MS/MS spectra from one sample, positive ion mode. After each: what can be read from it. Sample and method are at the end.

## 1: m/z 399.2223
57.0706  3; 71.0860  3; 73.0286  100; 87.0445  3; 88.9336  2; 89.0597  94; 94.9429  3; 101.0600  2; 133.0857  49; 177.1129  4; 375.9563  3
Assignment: C17H35O10+; most likely C17H34O10 as [M+H]+. No structure assigned. Eluted at 54 s.
Peaks:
- 73.0286: C3H5O2+
- 89.0597: C4H9O2+
- 177.1129: C8H17O4+
Ranked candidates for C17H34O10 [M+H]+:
- O=COCCOCCOCCOCCOCCOCCOCCOCCO (in silico) (17%)
- O=C(O)CCOCCOCCOCCOCCOCCOCCOCCO (15%)
- other (68%)

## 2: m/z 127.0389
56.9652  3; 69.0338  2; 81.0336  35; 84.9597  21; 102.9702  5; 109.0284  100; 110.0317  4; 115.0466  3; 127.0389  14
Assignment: Ion formula C6H7O3+; adduct and structure open. Eluted at 59 s.
Peaks:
- 81.0336: C5H5O+ (loss of CH2O2)
- 109.0284: C6H5O2+ (loss of H2O)
- 127.0389: C6H7O3+ precursor

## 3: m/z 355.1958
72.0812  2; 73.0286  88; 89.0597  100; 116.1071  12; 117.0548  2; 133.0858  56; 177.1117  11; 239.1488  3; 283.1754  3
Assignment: C15H31O9+; most likely C15H30O9 as [M+H]+. No structure assigned. Class: Carboxylic acids and derivatives. Eluted at 62 s.
Peaks:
- 73.0286: C3H5O2+
- 89.0597: C4H9O2+
- 177.1117: C8H17O4+
Ranked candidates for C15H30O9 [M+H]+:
- O=COCCOCCOCCOCCOCCOCCOCCO (in silico) (22%)
- other (78%)

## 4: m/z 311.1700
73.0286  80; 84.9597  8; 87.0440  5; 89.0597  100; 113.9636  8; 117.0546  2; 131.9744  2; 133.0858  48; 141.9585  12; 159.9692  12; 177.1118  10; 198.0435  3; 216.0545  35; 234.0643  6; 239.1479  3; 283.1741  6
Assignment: C13H27O8+; most likely C13H26O8 as [M+H]+. No structure assigned. Class: Carboxylic acids and derivatives. Eluted at 62 s.
Peaks:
- 73.0286: C3H5O2+
- 87.0440: C4H7O2+
- 89.0597: C4H9O2+
- 177.1118: C8H17O4+
- 283.1741: C12H27O7+ (loss of CO)
Ranked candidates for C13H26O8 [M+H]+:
- O=COCCOCCOCCOCCOCCOCCO (56%)
- O=C(O)CCOCCOCCOCCOCCOCCO (3%)
- other (41%)

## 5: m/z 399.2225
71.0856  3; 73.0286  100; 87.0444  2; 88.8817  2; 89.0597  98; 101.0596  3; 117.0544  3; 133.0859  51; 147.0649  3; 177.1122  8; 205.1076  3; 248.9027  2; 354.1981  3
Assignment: C17H35O10+; most likely C17H34O10 as [M+H]+. No structure assigned. Eluted at 65 s.
Peaks:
- 73.0286: C3H5O2+
- 89.0597: C4H9O2+
- 177.1122: C8H17O4+
Ranked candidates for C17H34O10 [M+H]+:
- O=COCCOCCOCCOCCOCCOCCOCCOCCO (in silico) (17%)
- O=C(O)CCOCCOCCOCCOCCOCCOCCOCCO (15%)
- other (68%)

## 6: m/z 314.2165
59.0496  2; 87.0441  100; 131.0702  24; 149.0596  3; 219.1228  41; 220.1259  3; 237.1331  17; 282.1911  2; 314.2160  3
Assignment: Not annotated. Eluted at 65 s.

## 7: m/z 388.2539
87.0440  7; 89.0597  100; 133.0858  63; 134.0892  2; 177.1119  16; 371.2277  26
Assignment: Best structure, with high confidence: Octaethylene glycol, OCCOCCOCCOCCOCCOCCOCCOCCO (C16H34O9, [M+NH4]+). Class: Organooxygen compounds. Eluted at 66 s.
Peaks:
- 87.0440: C4H7O2+
- 89.0597: C4H9O2+ (*CCOCCO)
- 177.1119: C8H17O4+ (*CCOCCOCCOCCO)
- 371.2277: C16H35O9+ (loss of NH3)
Ranked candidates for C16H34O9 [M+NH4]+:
- Octaethylene glycol, OCCOCCOCCOCCOCCOCCOCCOCCO (91%)
- other (9%)

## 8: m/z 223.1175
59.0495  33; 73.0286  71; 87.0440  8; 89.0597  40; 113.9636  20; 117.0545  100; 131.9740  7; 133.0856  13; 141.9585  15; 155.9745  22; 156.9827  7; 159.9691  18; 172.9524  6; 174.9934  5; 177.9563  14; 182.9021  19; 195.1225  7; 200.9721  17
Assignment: C9H19O6+; most likely C9H18O6 as [M+H]+. No structure assigned. Eluted at 69 s.
Peaks:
- 59.0495: C3H7O+
- 73.0286: C3H5O2+
- 87.0440: C4H7O2+
- 89.0597: C4H9O2+
- 117.0545: C5H9O3+
- 195.1225: C8H19O5+ (loss of CO)

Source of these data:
Source given for the study: environmental samples
MS platform: Q Exactive
Preparation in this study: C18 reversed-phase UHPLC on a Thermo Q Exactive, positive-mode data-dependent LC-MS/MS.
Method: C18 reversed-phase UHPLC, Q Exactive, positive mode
Dataset: EMP 500 Metabolomics
Accession: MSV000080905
